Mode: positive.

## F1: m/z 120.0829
**TOP (>50%)** 103.0540 [C8H7+]
**HIGH (20-50%)** 91.0538 [C7H7+],118.0649,120.0809 [C8H10N+ (precursor)]
**MID (5-20%)** 102.0462 [C8H6+•],104.0583,92.0608
**LOW (<5%)** 117.0509,118.0897,93.0688,45.9158,67.9484
Identity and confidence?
The ion is C8H10N+. (p = 0.92). Observed at 0.5 min.

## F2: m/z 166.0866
**TOP (>50%)** 120.0813 [C8H10N+ phenylalanine immonium],103.0547 [C8H7+]
**MID (5-20%)** 121.0842,104.0574
**LOW (<5%)** 91.0543 [C7H7+ benzyl/tropylium],93.0697 [C7H9+ (*Cc1ccccc1)],118.0653 [C8H8N+],102.0462,119.0725
Annotation?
Best structure, with high confidence: Phenylalanine, NC(Cc1ccccc1)C(=O)O (C9H11NO2, [M+H]+). Likely class: Carboxylic acids and derivatives. (p = 0.93). Observed at 0.5 min.
Chance of each structure for C9H11NO2 [M+H]+: 0.93 Phenylalanine, NC(Cc1ccccc1)C(=O)O | 0.07 none of these

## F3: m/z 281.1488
**TOP (>50%)** 136.0755 [C8H10NO+]
**HIGH (20-50%)** 105.0693 [C8H9+],119.0485 [C8H7O+]
**MID (5-20%)** 266.1372,91.0537 [C7H7+],137.0752,116.0704 [C5H10NO2+],149.0218 [C8H5O3+],182.0787,165.0548 [C9H9O3+],120.0792 [C8H10N+],110.0701,134.0986,109.0651 [C7H9O+]
**LOW (<5%)** 169.1357,147.0429 [C9H7O2+],139.9530,92.0574,123.0433,176.1104,113.1069,201.0466
Identity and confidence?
Likely formula C14H20N2O4 ([M+H]+, ion C14H21N2O4+). Likely class: Carboxylic acids and derivatives. (p = 0.94). Observed at 0.7 min.

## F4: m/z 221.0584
**TOP (>50%)** 120.0794 [C8H10N+],108.0666 [C6H8N2+•],186.0886 [C10H10N4+•],185.0806 [C10H9N4+],103.0538 [C8H7+]
**MID (5-20%)** 168.0491,107.0607 [C6H7N2+],158.0582 [C8H6N4+•],105.0699 [C8H9+],132.0460,169.0663,130.0669,134.0612,131.0651,198.9710,47.9088,96.9515,118.0653 [C8H8N+],110.0725,176.1067,221.0547,121.0814
Best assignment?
Tentative composition C10H10ClN4+. (p = 0.74). Observed at 0.7 min.

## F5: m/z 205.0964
**TOP (>50%)** 146.0597 [C9H8NO+],118.0648 [C8H8N+ (*c1c[nH]c2ccccc12)],143.0724 [C10H9N+•]
**HIGH (20-50%)** 144.0803 [C10H10N+],132.0798 [C9H10N+ (*Cc1c[nH]c2ccccc12)],115.0531 [C9H7+],142.0637 [C10H8N+],170.0596 [C11H8NO+],130.0649 [C9H8N+ indolylmethyl (quinolinium)],117.0585
**MID (5-20%)** 159.0911 [C10H11N2+ tryptophan immonium],188.0698 [C11H10NO2+],119.0674,147.0618,131.0674,145.0821,91.0524
**LOW (<5%)** 171.0616,116.0572,160.0886,128.0502,120.0771
What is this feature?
Putatively Tryptophan (C11H12N2O2, [M+H]+): NC(Cc1c[nH]c2ccccc12)C(=O)O. (Indoles and derivatives). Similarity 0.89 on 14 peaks. Observed at 0.9 min.

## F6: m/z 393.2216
**TOP (>50%)** 309.1797 [C16H25N2O4+],230.1380 [C11H20NO4+],216.1219 [C10H18NO4+],198.1103 [C10H16NO3+]
**HIGH (20-50%)** 212.1280 [C11H18NO3+],150.0903 [C9H12NO+],355.1872,182.1148,339.1925,231.1415,357.1984 [C17H29N2O6+],164.1066 [C10H14NO+],112.0406,258.1327 [C12H20NO5+]
**MID (5-20%)** 307.1626 [C16H23N2O4+],310.1830,327.1595,210.1129 [C11H16NO3+],242.1051,188.0667,231.1685 [C11H23N2O3+],196.1321 [C11H18NO2+]
What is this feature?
Likely formula C17H32N2O8 ([M+H]+, ion C17H33N2O8+). Likely class: Carboxylic acids and derivatives. (p = 0.91). Observed at 1.2 min.

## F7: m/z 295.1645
**TOP (>50%)** 136.0753 [C8H10NO+]
**MID (5-20%)** 119.0487 [C8H7O+],91.0535 [C7H7+],137.0778,120.0542,118.0643
**LOW (<5%)** 109.0617,107.0496,110.0705,163.0609,121.0632 [C8H9O+],138.0796,259.1250,129.1038,150.0767,166.1069,147.1158,157.0646,152.0899,232.0833,135.0283,197.1433
What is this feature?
Tentative: H-Tyr-Leu-OH (C15H22N2O4, [M+H]+), NC(Cc1ccc(O)cc1)C(=O)NC(CC(C)C)C(=O)O, or a close isomer. The spectrum does not separate it from H-Tyr-Ile-OH (CCC(C)C(NC(=O)C(N)Cc1ccc(O)cc1)C(=O)O). Belongs to Carboxylic acids and derivatives. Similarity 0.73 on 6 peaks. Observed at 2.3 min.

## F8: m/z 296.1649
**TOP (>50%)** 191.0843 [C15H11+],178.0777 [C14H10+•]
**HIGH (20-50%)** 219.1165 [C17H15+],204.0941,193.0996 [C15H13+],179.0810
**MID (5-20%)** 220.1202,250.1615,192.0886,115.0540 [C9H7+],203.0843 [C16H11+],141.0680 [C11H9+],230.1018,152.0651,232.0849,247.1104 [C18H15O+],191.1174,91.0564,165.0688 [C13H9+]
**LOW (<5%)** 207.0661,218.1066,68.8856
Best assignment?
The ion is C19H22NO2+. (p = 0.99). Observed at 4.1 min.

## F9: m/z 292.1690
**TOP (>50%)** 229.1004 [C18H13+],219.1165 [C17H15+],191.0854 [C15H11+]
**HIGH (20-50%)** 178.0772 [C14H10+•],205.0994 [C16H13+],228.0927 [C18H12+•],204.0916 [C16H12+•],230.1036,217.0998 [C17H13+],232.0824,203.0845 [C16H11+],292.1695 [C20H22NO+ (precursor)]
**MID (5-20%)** 220.1160,215.0847 [C17H11+],247.1131,207.0767,204.1410,202.0776,218.1075,231.0762,180.0822,192.0883
What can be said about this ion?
The ion is C20H22NO+. (p = 0.95). Observed at 5.0 min.

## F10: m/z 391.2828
**TOP (>50%)** 355.2626 [C24H35O2+],337.2481 [C24H33O+]
**HIGH (20-50%)** 145.1007 [C11H13+],159.1158 [C12H15+],173.1287,105.0712,133.1016 [C10H13+],213.1625 [C16H21+],147.1158 [C11H15+],185.1333,247.1642
**MID (5-20%)** 189.1256 [C13H17O+],207.1343,161.1335,119.0861 [C9H11+],175.1454,249.1859,199.1446,313.2128 [C21H29O2+],163.1099 [C11H15O+],261.1826 [C17H25O2+],183.1213
Identity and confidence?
The ion is best explained as C24H39O4+. Observed at 5.6 min.

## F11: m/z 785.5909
**TOP (>50%)** 357.2774 [C24H37O2+]
**HIGH (20-50%)** 358.2831
**MID (5-20%)** 193.1201 [C12H17O2+],275.1954,147.1190,221.1572,215.1754,181.1221 [C11H17O2+],360.2583,339.2657 [C24H35O+],222.1592,102.0716,182.1231,149.1303,161.1311 [C12H17+],167.1109,232.1680,162.1166,262.1863,651.1255,412.4385,548.2215
What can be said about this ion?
The ion is C48H81O8+. (p = 0.96). Observed at 8.2 min.

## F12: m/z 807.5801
**TOP (>50%)** 415.2841 [C26H39O4+]
**HIGH (20-50%)** 416.2871
**MID (5-20%)** 433.2942 [C26H41O5+],357.2809
**LOW (<5%)** 417.2893,434.2945,358.2849,608.9271
What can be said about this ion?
The ion is C48H80NaO8+. Likely class: Steroids and steroid derivatives. (p = 1.00). Observed at 8.3 min.

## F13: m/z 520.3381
**TOP (>50%)** 184.0722 [C5H15NO4P+]
**HIGH (20-50%)** 520.3391 [C26H51NO7P+ (precursor)]
**MID (5-20%)** 104.1074 [C5H14NO+],502.3264 [C26H49NO6P+],185.0753,258.1116 [C15H16NO3+],124.9976,140.0658
**LOW (<5%)** 504.3249,337.2751,307.6986,414.7545,381.1832,289.1243,52.9074,282.2037,408.1943,128.0436,150.1276,209.0929,337.3302,107.0849
Best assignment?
[M+H]+ of LPC 18:2, C26H50NO7P (rule-based lipid annotation). Double-bond position and branching are not determined. Observed at 8.8 min.

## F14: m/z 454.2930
**TOP (>50%)** 313.2734 [C19H37O3+]
**HIGH (20-50%)** 282.2790 [C18H36NO+],314.2759
**MID (5-20%)** 109.1032,135.1167 [C10H15+],95.0847 [C7H11+],121.1007 [C9H13+],189.1607,151.1149,163.1487,159.1148 [C12H15+],177.1638 [C13H21+],201.1633 [C15H21+],133.1028,173.1324 [C13H17+],149.1306 [C11H17+],161.1315 [C12H17+],203.1803,147.1164 [C11H15+],123.1176,155.0091 [C3H8O5P+],215.1763
What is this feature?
Fragments are those of a lysophosphatidylethanolamine. Mass fits LPE 16:0, C21H44NO7P, as [M+H]+. Observed at 9.0 min.

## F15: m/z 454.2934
**TOP (>50%)** 313.2738 [C19H37O3+]
**HIGH (20-50%)** 314.2769
**MID (5-20%)** 282.2773 [C18H36NO+],155.0108,98.9832 [H4O4P+]
**LOW (<5%)** 173.0193 [C3H10O6P+],257.2497,283.2777,107.0852,119.0856,135.1159,123.1182,219.1757,216.0656,215.1790,109.1023,149.1341,203.1781,273.2231,159.1153,263.2029,177.1610
What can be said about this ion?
lysophosphatidylethanolamine; LPE 16:0; C21H44NO7P; [M+H]+. Observed at 9.1 min.

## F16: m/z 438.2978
**TOP (>50%)** 266.2837 [C18H36N+]
**HIGH (20-50%)** 284.2943 [C18H38NO+],267.2870
**MID (5-20%)** 438.2957 [C21H45NO6P+ (precursor)],155.0109,420.2863 [C21H43NO5P+],285.2971,268.2877
**LOW (<5%)** 364.2602 [C18H39NO4P+],98.9826 [H4O4P+],142.0241,98.0973,198.0556,286.2996
Identity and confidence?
[M+H]+ of C21H44NO6P. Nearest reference: LPE O-16:1; the fit is partial. Belongs to ether lysophosphatidylethanolamine. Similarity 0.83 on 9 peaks. Observed at 9.3 min.

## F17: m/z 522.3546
**TOP (>50%)** 184.0723 [C5H15NO4P+]
**HIGH (20-50%)** 104.1071 [C5H14NO+]
**MID (5-20%)** 522.3547 [C26H53NO7P+ (precursor)],125.0005,185.0782,339.2880 [C21H39O3+],504.3461
**LOW (<5%)** 258.1098,105.1115
Annotation?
Level 3: LPC 18:1 | C26H52NO7P | [M+H]+. Observed at 9.4 min.

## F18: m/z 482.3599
**TOP (>50%)** 184.0725 [C5H15NO4P+],104.1069 [C5H14NO+]
**HIGH (20-50%)** 124.9992 [C2H6O4P+],482.3568 [C24H53NO6P+ (precursor)],480.3419
**MID (5-20%)** 181.0241 [C5H10O5P+],240.0991,166.0620,185.0730,313.2685,98.9825,186.0744
**LOW (<5%)** 339.2875,105.1109,299.2937,155.0070,464.3524,339.2169,407.2996,462.3469,143.0123,340.2959
Identity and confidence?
Tentative: LPC O-16:0 (C24H52NO6P, [M+H]+). Compound class: ether lysophosphatidylcholine. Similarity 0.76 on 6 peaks. Observed at 9.4 min.

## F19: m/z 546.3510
**TOP (>50%)** 487.2797 [C23H45NaO7P+]
**HIGH (20-50%)** 488.2843,104.1066 [C5H14NO+],341.3011 [C21H41O3+]
**MID (5-20%)** 146.9798 [C2H5NaO4P+],546.3492 [C26H54NNaO7P+ (precursor)],320.2190,342.3157 [C24H40N+],489.2738,257.2307,137.0405,130.1100,461.2648,351.2626,216.9168,175.1416,133.0845,341.2201 [C17H35NaO3P+],402.0811,129.1030,201.9859,432.2203
What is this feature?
Lipid LPC 18:0 (C26H54NO7P, [M+Na]+); chains and positions are not fixed. (p = 0.93). Observed at 10.1 min.

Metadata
Source: Homo sapiens
Instrument: maXis
Preparation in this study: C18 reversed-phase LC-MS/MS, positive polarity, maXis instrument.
Method: C18 LC-MS/MS, positive mode, maXis
Clinical group: inflammatory bowel disease
Material: stool
Data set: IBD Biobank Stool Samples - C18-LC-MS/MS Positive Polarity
